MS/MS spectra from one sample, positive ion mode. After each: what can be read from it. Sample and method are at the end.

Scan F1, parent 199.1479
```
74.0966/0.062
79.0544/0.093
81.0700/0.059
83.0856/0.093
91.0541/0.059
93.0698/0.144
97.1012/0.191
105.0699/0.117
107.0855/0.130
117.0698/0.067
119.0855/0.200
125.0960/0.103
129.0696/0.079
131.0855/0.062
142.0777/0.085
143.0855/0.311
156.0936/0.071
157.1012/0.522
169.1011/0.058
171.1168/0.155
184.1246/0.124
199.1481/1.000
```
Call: Composition C15H19+; not identified further. Confidence 1.00. Eluted at 11.1 min.
Peaks:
  m/z 199.1481 precursor
  m/z 184.1246 C14H16+•
  m/z 171.1168 C13H15+ (C2H4 lost)
  m/z 169.1011 C13H13+ (C2H6 lost)
  m/z 157.1012 C12H13+ (C3H6 lost)
  m/z 156.0936 C12H12+•
  m/z 143.0855 C11H11+ (C4H8 lost)
  m/z 142.0777 C11H10+•
  m/z 131.0855 C10H11+ (C5H8 lost)
  m/z 129.0696 C10H9+ (C5H10 lost)
  m/z 119.0855 C9H11+ (C6H8 lost)
  m/z 117.0698 C9H9+ (C6H10 lost)
  m/z 107.0855 C8H11+ (C7H8 lost)
  m/z 105.0699 C8H9+ (C7H10 lost)
  m/z 97.1012 C7H13+
  m/z 93.0698 C7H9+
  m/z 91.0541 C7H7+
  m/z 83.0856 C6H11+
  m/z 81.0700 C6H9+
  m/z 79.0544 C6H7+

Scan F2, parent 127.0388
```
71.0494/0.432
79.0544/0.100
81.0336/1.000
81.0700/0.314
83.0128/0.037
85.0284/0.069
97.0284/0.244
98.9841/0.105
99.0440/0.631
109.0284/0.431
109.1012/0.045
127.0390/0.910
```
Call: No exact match. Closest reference: 3,4-dihydroxyphenylglycol, OCC(O)c1ccc(O)c(O)c1 ([M+H-H2O]+ 153.0546), shifted by -26.0157 (-C2H2). That gives C6H7O3+. The scaffold is a hypothesis. Eluted at 11.0 min.
Peaks:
  m/z 127.0390 precursor
  m/z 109.0284 C6H5O2+ (H2O lost)
  m/z 99.0440 C5H7O2+ (CO lost)
  m/z 97.0284 C5H5O2+ (CH2O lost)
  m/z 85.0284 C4H5O2+ (C2H2O lost)
  m/z 83.0128 C4H3O2+ (C2H4O lost)
  m/z 81.0336 C5H5O+ (CH2O2 lost)
  m/z 71.0494 C4H7O+ (C2O2 lost)

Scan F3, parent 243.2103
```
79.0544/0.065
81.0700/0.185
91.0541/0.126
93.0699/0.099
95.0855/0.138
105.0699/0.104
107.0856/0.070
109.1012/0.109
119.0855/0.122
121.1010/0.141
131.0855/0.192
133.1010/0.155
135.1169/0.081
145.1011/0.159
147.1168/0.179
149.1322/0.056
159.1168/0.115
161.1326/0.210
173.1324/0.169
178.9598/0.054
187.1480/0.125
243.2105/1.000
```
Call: Composition C18H27+; not identified further. Confidence 1.00. Eluted at 11.1 min.
Peaks:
  m/z 243.2105 precursor
  m/z 187.1480 C14H19+ (C4H8 lost)
  m/z 173.1324 C13H17+ (C5H10 lost)
  m/z 161.1326 C12H17+ (C6H10 lost)
  m/z 159.1168 C12H15+ (C6H12 lost)
  m/z 149.1322 C11H17+ (C7H10 lost)
  m/z 147.1168 C11H15+ (C7H12 lost)
  m/z 145.1011 C11H13+ (C7H14 lost)
  m/z 135.1169 C10H15+
  m/z 133.1010 C10H13+
  m/z 131.0855 C10H11+
  m/z 121.1010 C9H13+
  m/z 119.0855 C9H11+
  m/z 109.1012 C8H13+
  m/z 107.0856 C8H11+
  m/z 105.0699 C8H9+
  m/z 95.0855 C7H11+
  m/z 93.0699 C7H9+
  m/z 91.0541 C7H7+
  m/z 81.0700 C6H9+
  m/z 79.0544 C6H7+

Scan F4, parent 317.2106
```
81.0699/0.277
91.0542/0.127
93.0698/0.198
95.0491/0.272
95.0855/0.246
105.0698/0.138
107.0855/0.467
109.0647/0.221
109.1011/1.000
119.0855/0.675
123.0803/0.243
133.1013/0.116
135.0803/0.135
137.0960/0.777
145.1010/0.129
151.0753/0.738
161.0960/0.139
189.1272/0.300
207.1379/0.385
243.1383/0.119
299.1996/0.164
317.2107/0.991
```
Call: Likely formula C20H28O3 ([M+H]+, ion C20H29O3+). Confidence 0.80. Eluted at 11.2 min.
Possible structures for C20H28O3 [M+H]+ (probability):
  hydroxyretinoate, CC(C=CC1=C(C)C(O)CCC1(C)C)=CC=CC(C)=CC(=O)O (18%)
  CC(C=CC1=C(C)C(=O)C(O)CC1(C)C)=CC=CC(C)=CCO (7%)
  CC(C=CC=C(C)C=CC(=O)C1(C)CC(O)CC1(C)C)=CC=O (5%)
  CC(C=CC=C(C)C=CC12OC1(C)CC(O)CC2(C)C)=CC=O (in silico) (3%)
  not listed (67%)
Peaks:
  m/z 317.2107 precursor
  m/z 299.1996 C20H27O2+ (H2O lost)
  m/z 243.1383 C16H19O2+ (C4H10O lost)
  m/z 207.1379 C13H19O2+
  m/z 189.1272 C13H17O+
  m/z 161.0960 C11H13O+
  m/z 151.0753 C9H11O2+
  m/z 145.1010 C11H13+
  m/z 137.0960 C9H13O+
  m/z 135.0803 C9H11O+
  m/z 133.1013 C10H13+
  m/z 123.0803 C8H11O+
  m/z 119.0855 C9H11+
  m/z 109.1011 C8H13+
  m/z 109.0647 C7H9O+
  m/z 107.0855 C8H11+
  m/z 105.0698 C8H9+
  m/z 95.0855 C7H11+
  m/z 95.0491 C6H7O+
  m/z 93.0698 C7H9+
  m/z 91.0542 C7H7+
  m/z 81.0699 C6H9+

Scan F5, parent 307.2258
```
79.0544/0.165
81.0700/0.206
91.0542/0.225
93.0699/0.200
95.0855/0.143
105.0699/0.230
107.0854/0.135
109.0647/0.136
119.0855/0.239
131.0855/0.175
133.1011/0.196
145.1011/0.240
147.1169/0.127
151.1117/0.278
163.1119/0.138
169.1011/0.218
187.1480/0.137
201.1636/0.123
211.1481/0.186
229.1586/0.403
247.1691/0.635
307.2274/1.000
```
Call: Ion formula probably C19H31O3+. Confidence 0.74. Eluted at 10.9 min.
Peaks:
  m/z 307.2274 precursor
  m/z 247.1691 C16H23O2+ (C3H8O lost)
  m/z 229.1586 C16H21O+ (C3H10O2 lost)
  m/z 211.1481 C16H19+ (C3H12O3 lost)
  m/z 201.1636 C15H21+
  m/z 187.1480 C14H19+
  m/z 163.1119 C11H15O+
  m/z 151.1117 C10H15O+
  m/z 147.1169 C11H15+
  m/z 145.1011 C11H13+
  m/z 133.1011 C10H13+
  m/z 131.0855 C10H11+
  m/z 119.0855 C9H11+
  m/z 109.0647 C7H9O+
  m/z 107.0854 C8H11+
  m/z 105.0699 C8H9+
  m/z 95.0855 C7H11+
  m/z 93.0699 C7H9+
  m/z 91.0542 C7H7+
  m/z 81.0700 C6H9+
  m/z 79.0544 C6H7+

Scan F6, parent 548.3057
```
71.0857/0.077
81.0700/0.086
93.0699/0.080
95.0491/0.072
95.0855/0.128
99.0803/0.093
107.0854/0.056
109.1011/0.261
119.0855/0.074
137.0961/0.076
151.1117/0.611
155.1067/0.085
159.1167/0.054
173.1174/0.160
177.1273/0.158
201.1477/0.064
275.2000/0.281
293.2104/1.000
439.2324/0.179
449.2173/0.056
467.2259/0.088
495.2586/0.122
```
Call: Likely formula C26H42O11 ([M+NH4]+, ion C26H46NO11+). Confidence 0.96. Eluted at 11.1 min.
Peaks:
  m/z 495.2586 C26H39O9+ (2 H2O + NH3 lost)
  m/z 467.2259 C24H35O9+ (C2H11NO2 lost)
  m/z 449.2173 C24H33O8+ (C2H13NO3 lost)
  m/z 439.2324 C23H35O8+
  m/z 293.2104 C18H29O3+
  m/z 275.2000 C18H27O2+
  m/z 201.1477 C11H21O3+
  m/z 177.1273 C12H17O+
  m/z 173.1174 C9H17O3+
  m/z 159.1167 C12H15+
  m/z 155.1067 C9H15O2+
  m/z 151.1117 C10H15O+
  m/z 137.0961 C9H13O+
  m/z 119.0855 C9H11+
  m/z 109.1011 C8H13+
  m/z 107.0854 C8H11+
  m/z 99.0803 C6H11O+
  m/z 95.0855 C7H11+
  m/z 95.0491 C6H7O+
  m/z 93.0699 C7H9+
  m/z 81.0700 C6H9+
  m/z 71.0857 C5H11+

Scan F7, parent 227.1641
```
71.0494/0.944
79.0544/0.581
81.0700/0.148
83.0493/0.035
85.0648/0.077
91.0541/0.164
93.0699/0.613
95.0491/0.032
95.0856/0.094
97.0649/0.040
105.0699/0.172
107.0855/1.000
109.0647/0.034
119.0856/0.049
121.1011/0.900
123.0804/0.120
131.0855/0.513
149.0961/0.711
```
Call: Likely formula C13H22O3 ([M+H]+, ion C13H23O3+). Confidence 0.86. Eluted at 11.0 min.
Peaks:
  m/z 149.0961 C10H13O+ (C3H10O2 lost)
  m/z 131.0855 C10H11+ (C3H12O3 lost)
  m/z 123.0804 C8H11O+
  m/z 121.1011 C9H13+
  m/z 119.0856 C9H11+
  m/z 107.0855 C8H11+
  m/z 105.0699 C8H9+
  m/z 95.0856 C7H11+
  m/z 93.0699 C7H9+
  m/z 91.0541 C7H7+
  m/z 85.0648 C5H9O+
  m/z 81.0700 C6H9+
  m/z 79.0544 C6H7+
  m/z 71.0494 C4H7O+

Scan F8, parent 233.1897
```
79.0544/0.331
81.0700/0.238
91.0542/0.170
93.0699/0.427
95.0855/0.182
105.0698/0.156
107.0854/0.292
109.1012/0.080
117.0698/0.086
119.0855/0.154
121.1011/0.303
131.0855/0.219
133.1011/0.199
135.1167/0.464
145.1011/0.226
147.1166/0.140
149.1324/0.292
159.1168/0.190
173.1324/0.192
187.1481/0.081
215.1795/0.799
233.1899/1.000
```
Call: Composition C16H25O+; not identified further. Confidence 1.00. Eluted at 11.0 min.
Peaks:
  m/z 233.1899 precursor
  m/z 215.1795 C16H23+ (H2O lost)
  m/z 187.1481 C14H19+ (C2H6O lost)
  m/z 173.1324 C13H17+ (C3H8O lost)
  m/z 159.1168 C12H15+ (C4H10O lost)
  m/z 149.1324 C11H17+ (C5H8O lost)
  m/z 147.1166 C11H15+ (C5H10O lost)
  m/z 145.1011 C11H13+ (C5H12O lost)
  m/z 135.1167 C10H15+ (C6H10O lost)
  m/z 133.1011 C10H13+
  m/z 131.0855 C10H11+
  m/z 121.1011 C9H13+
  m/z 119.0855 C9H11+
  m/z 117.0698 C9H9+
  m/z 109.1012 C8H13+
  m/z 107.0854 C8H11+
  m/z 105.0698 C8H9+
  m/z 95.0855 C7H11+
  m/z 93.0699 C7H9+
  m/z 91.0542 C7H7+
  m/z 81.0700 C6H9+
  m/z 79.0544 C6H7+

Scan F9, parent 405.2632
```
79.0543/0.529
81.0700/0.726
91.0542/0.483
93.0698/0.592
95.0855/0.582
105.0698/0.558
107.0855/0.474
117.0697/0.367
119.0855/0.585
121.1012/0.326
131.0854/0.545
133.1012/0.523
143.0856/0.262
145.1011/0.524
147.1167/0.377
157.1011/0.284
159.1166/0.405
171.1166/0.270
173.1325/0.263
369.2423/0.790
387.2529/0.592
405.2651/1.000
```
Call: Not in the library, but it fragments like Bufalin (CC12CCC(O)CC1CCC1C2CCC2(C)C(c3ccc(=O)oc3)CCC12O) offset by +18.0106 = +H2O. That gives C24H37O5+. Reads as water added: a hydrated form, or a less dehydrated ion of the same compound. Treat the relationship as a lead only. Eluted at 11.0 min.
Peaks:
  m/z 405.2651 precursor
  m/z 387.2529 C24H35O4+ (H2O lost)
  m/z 369.2423 C24H33O3+ (2 H2O lost)
  m/z 173.1325 C13H17+
  m/z 171.1166 C13H15+
  m/z 159.1166 C12H15+
  m/z 157.1011 C12H13+
  m/z 147.1167 C11H15+
  m/z 145.1011 C11H13+
  m/z 143.0856 C11H11+
  m/z 133.1012 C10H13+
  m/z 131.0854 C10H11+
  m/z 121.1012 C9H13+
  m/z 119.0855 C9H11+
  m/z 117.0697 C9H9+
  m/z 107.0855 C8H11+
  m/z 105.0698 C8H9+
  m/z 95.0855 C7H11+
  m/z 93.0698 C7H9+
  m/z 91.0542 C7H7+
  m/z 81.0700 C6H9+
  m/z 79.0543 C6H7+

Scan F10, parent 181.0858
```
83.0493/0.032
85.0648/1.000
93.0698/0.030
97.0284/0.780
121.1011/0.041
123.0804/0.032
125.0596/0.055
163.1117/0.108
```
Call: Composition C10H13O3+; not identified further. Confidence 0.99. Eluted at 11.0 min.
Peaks:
  m/z 125.0596 C7H9O2+ (C3H4O lost)
  m/z 97.0284 C5H5O2+ (C5H8O lost)
  m/z 85.0648 C5H9O+ (C5H4O2 lost)

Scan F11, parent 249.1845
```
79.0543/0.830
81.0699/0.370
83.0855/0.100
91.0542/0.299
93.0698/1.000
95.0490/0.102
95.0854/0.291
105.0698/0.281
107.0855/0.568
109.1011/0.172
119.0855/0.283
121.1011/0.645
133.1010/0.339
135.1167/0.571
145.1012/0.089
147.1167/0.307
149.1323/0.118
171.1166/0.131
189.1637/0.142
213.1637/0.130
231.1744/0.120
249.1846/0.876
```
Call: Composition C16H25O2+; not identified further. Confidence 1.00. Eluted at 11.2 min.
Peaks:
  m/z 249.1846 precursor
  m/z 231.1744 C16H23O+ (H2O lost)
  m/z 213.1637 C16H21+ (2 H2O lost)
  m/z 189.1637 C14H21+ (C2H4O2 lost)
  m/z 171.1166 C13H15+ (C3H10O2 lost)
  m/z 149.1323 C11H17+
  m/z 147.1167 C11H15+
  m/z 145.1012 C11H13+
  m/z 135.1167 C10H15+
  m/z 133.1010 C10H13+
  m/z 121.1011 C9H13+
  m/z 119.0855 C9H11+
  m/z 109.1011 C8H13+
  m/z 107.0855 C8H11+
  m/z 105.0698 C8H9+
  m/z 95.0854 C7H11+
  m/z 95.0490 C6H7O+
  m/z 93.0698 C7H9+
  m/z 91.0542 C7H7+
  m/z 83.0855 C6H11+
  m/z 81.0699 C6H9+
  m/z 79.0543 C6H7+

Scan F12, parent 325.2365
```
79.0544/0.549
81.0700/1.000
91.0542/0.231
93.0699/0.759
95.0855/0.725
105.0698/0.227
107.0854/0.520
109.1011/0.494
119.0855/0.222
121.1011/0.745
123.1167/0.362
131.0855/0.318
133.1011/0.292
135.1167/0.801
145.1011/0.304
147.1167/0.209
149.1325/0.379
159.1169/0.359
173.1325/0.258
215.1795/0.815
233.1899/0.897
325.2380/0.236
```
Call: Composition C19H33O4+; not identified further. Confidence 1.00. Eluted at 11.0 min.
Peaks:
  m/z 325.2380 precursor
  m/z 233.1899 C16H25O+ (C3H8O3 lost)
  m/z 215.1795 C16H23+
  m/z 173.1325 C13H17+
  m/z 159.1169 C12H15+
  m/z 149.1325 C11H17+
  m/z 147.1167 C11H15+
  m/z 145.1011 C11H13+
  m/z 135.1167 C10H15+
  m/z 133.1011 C10H13+
  m/z 131.0855 C10H11+
  m/z 123.1167 C9H15+
  m/z 121.1011 C9H13+
  m/z 119.0855 C9H11+
  m/z 109.1011 C8H13+
  m/z 107.0854 C8H11+
  m/z 105.0698 C8H9+
  m/z 95.0855 C7H11+
  m/z 93.0699 C7H9+
  m/z 91.0542 C7H7+
  m/z 81.0700 C6H9+
  m/z 79.0544 C6H7+

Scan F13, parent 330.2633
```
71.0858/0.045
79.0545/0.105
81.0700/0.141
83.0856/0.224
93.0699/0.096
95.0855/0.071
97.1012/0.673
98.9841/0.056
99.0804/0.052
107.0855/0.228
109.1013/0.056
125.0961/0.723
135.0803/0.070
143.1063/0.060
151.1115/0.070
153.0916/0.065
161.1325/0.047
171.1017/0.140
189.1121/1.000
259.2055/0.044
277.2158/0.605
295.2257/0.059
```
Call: Composition C18H36NO4+; not identified further. Likely class: Fatty Acyls. Confidence 1.00. Eluted at 11.1 min.
Peaks:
  m/z 295.2257 C18H31O3+ (H2O + NH3 lost)
  m/z 277.2158 C18H29O2+ (2 H2O + NH3 lost)
  m/z 259.2055 C18H27O+ (H9NO3 lost)
  m/z 189.1121 C9H17O4+
  m/z 171.1017 C9H15O3+
  m/z 161.1325 C12H17+
  m/z 153.0916 C9H13O2+
  m/z 151.1115 C10H15O+
  m/z 143.1063 C8H15O2+
  m/z 135.0803 C9H11O+
  m/z 125.0961 C8H13O+
  m/z 109.1013 C8H13+
  m/z 107.0855 C8H11+
  m/z 99.0804 C6H11O+
  m/z 97.1012 C7H13+
  m/z 95.0855 C7H11+
  m/z 93.0699 C7H9+
  m/z 83.0856 C6H11+
  m/z 81.0700 C6H9+
  m/z 79.0545 C6H7+
  m/z 71.0858 C5H11+

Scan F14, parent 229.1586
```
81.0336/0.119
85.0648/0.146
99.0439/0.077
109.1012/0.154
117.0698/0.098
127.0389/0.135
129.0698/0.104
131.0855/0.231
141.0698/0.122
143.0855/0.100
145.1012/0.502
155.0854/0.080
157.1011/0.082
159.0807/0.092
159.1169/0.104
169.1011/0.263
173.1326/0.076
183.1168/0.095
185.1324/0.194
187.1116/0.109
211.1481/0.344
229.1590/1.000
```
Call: Composition C16H21O+; not identified further. Confidence 1.00. Eluted at 10.9 min.
Peaks:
  m/z 229.1590 precursor
  m/z 211.1481 C16H19+ (H2O lost)
  m/z 187.1116 C13H15O+ (C3H6 lost)
  m/z 185.1324 C14H17+ (C2H4O lost)
  m/z 183.1168 C14H15+ (C2H6O lost)
  m/z 173.1326 C13H17+ (C3H4O lost)
  m/z 169.1011 C13H13+ (C3H8O lost)
  m/z 159.1169 C12H15+ (C4H6O lost)
  m/z 159.0807 C11H11O+ (C5H10 lost)
  m/z 157.1011 C12H13+ (C4H8O lost)
  m/z 155.0854 C12H11+ (C4H10O lost)
  m/z 145.1012 C11H13+ (C5H8O lost)
  m/z 143.0855 C11H11+ (C5H10O lost)
  m/z 141.0698 C11H9+ (C5H12O lost)
  m/z 131.0855 C10H11+ (C6H10O lost)
  m/z 129.0698 C10H9+
  m/z 117.0698 C9H9+
  m/z 109.1012 C8H13+
  m/z 85.0648 C5H9O+
  m/z 81.0336 C5H5O+

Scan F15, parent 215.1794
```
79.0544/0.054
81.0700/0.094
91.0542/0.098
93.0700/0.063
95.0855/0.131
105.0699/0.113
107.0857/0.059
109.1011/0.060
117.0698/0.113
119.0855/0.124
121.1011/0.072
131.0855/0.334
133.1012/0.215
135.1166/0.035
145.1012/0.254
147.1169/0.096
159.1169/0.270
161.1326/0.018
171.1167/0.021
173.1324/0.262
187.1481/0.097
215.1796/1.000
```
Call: Composition C16H23+; not identified further. Confidence 1.00. Eluted at 11.0 min.
Peaks:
  m/z 215.1796 precursor
  m/z 187.1481 C14H19+ (C2H4 lost)
  m/z 173.1324 C13H17+ (C3H6 lost)
  m/z 171.1167 C13H15+ (C3H8 lost)
  m/z 161.1326 C12H17+ (C4H6 lost)
  m/z 159.1169 C12H15+ (C4H8 lost)
  m/z 147.1169 C11H15+ (C5H8 lost)
  m/z 145.1012 C11H13+ (C5H10 lost)
  m/z 135.1166 C10H15+ (C6H8 lost)
  m/z 133.1012 C10H13+ (C6H10 lost)
  m/z 131.0855 C10H11+ (C6H12 lost)
  m/z 121.1011 C9H13+ (C7H10 lost)
  m/z 119.0855 C9H11+ (C7H12 lost)
  m/z 117.0698 C9H9+ (C7H14 lost)
  m/z 109.1011 C8H13+
  m/z 107.0857 C8H11+
  m/z 105.0699 C8H9+
  m/z 95.0855 C7H11+
  m/z 93.0700 C7H9+
  m/z 91.0542 C7H7+
  m/z 81.0700 C6H9+
  m/z 79.0544 C6H7+

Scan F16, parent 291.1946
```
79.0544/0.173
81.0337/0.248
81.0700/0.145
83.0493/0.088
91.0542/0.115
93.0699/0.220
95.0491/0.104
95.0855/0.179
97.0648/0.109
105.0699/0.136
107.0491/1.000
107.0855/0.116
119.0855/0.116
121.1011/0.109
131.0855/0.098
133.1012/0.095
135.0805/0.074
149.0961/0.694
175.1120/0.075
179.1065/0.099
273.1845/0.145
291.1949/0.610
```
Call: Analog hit: FA 18:3;O | [M+H-H2O]+ | delta +13.9793 | +O -H2. Ion formula C18H27O3+. Probably CH2 oxidized to a carbonyl; the site is not known. The link is tentative. Eluted at 11.1 min.
Peaks:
  m/z 291.1949 precursor
  m/z 273.1845 C18H25O2+ (H2O lost)
  m/z 175.1120 C12H15O+
  m/z 149.0961 C10H13O+
  m/z 135.0805 C9H11O+
  m/z 133.1012 C10H13+
  m/z 131.0855 C10H11+
  m/z 121.1011 C9H13+
  m/z 119.0855 C9H11+
  m/z 107.0855 C8H11+
  m/z 107.0491 C7H7O+
  m/z 105.0699 C8H9+
  m/z 97.0648 C6H9O+
  m/z 95.0855 C7H11+
  m/z 95.0491 C6H7O+
  m/z 93.0699 C7H9+
  m/z 91.0542 C7H7+
  m/z 83.0493 C5H7O+
  m/z 81.0700 C6H9+
  m/z 81.0337 C5H5O+
  m/z 79.0544 C6H7+

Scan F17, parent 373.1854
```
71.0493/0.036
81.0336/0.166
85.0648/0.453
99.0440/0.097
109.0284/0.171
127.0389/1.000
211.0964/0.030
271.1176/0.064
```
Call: Composition C18H29O8+; not identified further. Confidence 0.99. Eluted at 11.0 min.
Peaks:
  m/z 271.1176 C13H19O6+
  m/z 127.0389 C6H7O3+
  m/z 109.0284 C6H5O2+
  m/z 99.0440 C5H7O2+
  m/z 85.0648 C5H9O+
  m/z 81.0336 C5H5O+

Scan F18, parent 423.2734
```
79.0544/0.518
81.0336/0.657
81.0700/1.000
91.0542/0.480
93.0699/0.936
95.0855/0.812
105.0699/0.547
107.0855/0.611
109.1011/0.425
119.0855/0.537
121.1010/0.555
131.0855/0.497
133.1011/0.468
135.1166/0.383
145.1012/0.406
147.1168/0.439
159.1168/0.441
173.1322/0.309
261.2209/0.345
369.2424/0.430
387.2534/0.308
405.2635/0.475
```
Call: Composition C24H39O6+; not identified further. Confidence 0.99. Eluted at 11.0 min.
Peaks:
  m/z 405.2635 C24H37O5+ (H2O lost)
  m/z 387.2534 C24H35O4+ (2 H2O lost)
  m/z 369.2424 C24H33O3+ (3 H2O lost)
  m/z 261.2209 C18H29O+
  m/z 173.1322 C13H17+
  m/z 159.1168 C12H15+
  m/z 147.1168 C11H15+
  m/z 145.1012 C11H13+
  m/z 135.1166 C10H15+
  m/z 133.1011 C10H13+
  m/z 131.0855 C10H11+
  m/z 121.1010 C9H13+
  m/z 119.0855 C9H11+
  m/z 109.1011 C8H13+
  m/z 107.0855 C8H11+
  m/z 105.0699 C8H9+
  m/z 95.0855 C7H11+
  m/z 93.0699 C7H9+
  m/z 91.0542 C7H7+
  m/z 81.0700 C6H9+
  m/z 81.0336 C5H5O+
  m/z 79.0544 C6H7+

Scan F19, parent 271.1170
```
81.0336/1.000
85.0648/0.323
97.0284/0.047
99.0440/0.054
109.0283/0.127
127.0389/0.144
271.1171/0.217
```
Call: Composition C13H19O6+; not identified further. Confidence 0.93. Eluted at 11.0 min.
Peaks:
  m/z 271.1171 precursor
  m/z 127.0389 C6H7O3+
  m/z 109.0283 C6H5O2+
  m/z 99.0440 C5H7O2+
  m/z 97.0284 C5H5O2+
  m/z 85.0648 C5H9O+
  m/z 81.0336 C5H5O+

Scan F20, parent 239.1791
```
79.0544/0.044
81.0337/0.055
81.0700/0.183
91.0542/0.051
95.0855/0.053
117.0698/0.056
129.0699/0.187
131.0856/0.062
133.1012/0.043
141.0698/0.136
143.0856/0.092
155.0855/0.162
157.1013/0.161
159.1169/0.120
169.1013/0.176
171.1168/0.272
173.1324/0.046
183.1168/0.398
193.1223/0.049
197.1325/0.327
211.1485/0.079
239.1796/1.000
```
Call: Composition C18H23+; not identified further. Confidence 0.96. Eluted at 11.0 min.
Peaks:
  m/z 239.1796 precursor
  m/z 211.1485 C16H19+ (C2H4 lost)
  m/z 197.1325 C15H17+ (C3H6 lost)
  m/z 183.1168 C14H15+ (C4H8 lost)
  m/z 173.1324 C13H17+ (C5H6 lost)
  m/z 171.1168 C13H15+ (C5H8 lost)
  m/z 169.1013 C13H13+ (C5H10 lost)
  m/z 159.1169 C12H15+ (C6H8 lost)
  m/z 157.1013 C12H13+ (C6H10 lost)
  m/z 155.0855 C12H11+ (C6H12 lost)
  m/z 143.0856 C11H11+ (C7H12 lost)
  m/z 141.0698 C11H9+ (C7H14 lost)
  m/z 133.1012 C10H13+
  m/z 131.0856 C10H11+
  m/z 129.0699 C10H9+
  m/z 117.0698 C9H9+
  m/z 95.0855 C7H11+
  m/z 91.0542 C7H7+
  m/z 81.0700 C6H9+
  m/z 79.0544 C6H7+

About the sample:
Organism or sample type: Solanum lycopersicum
MS platform: Q Exactive
Method: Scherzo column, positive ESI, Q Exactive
Time: 1 days post planting
Extract: methanol-water (1:1)
Material: Seedling
Study: Tomato Endophyte Positive Mode
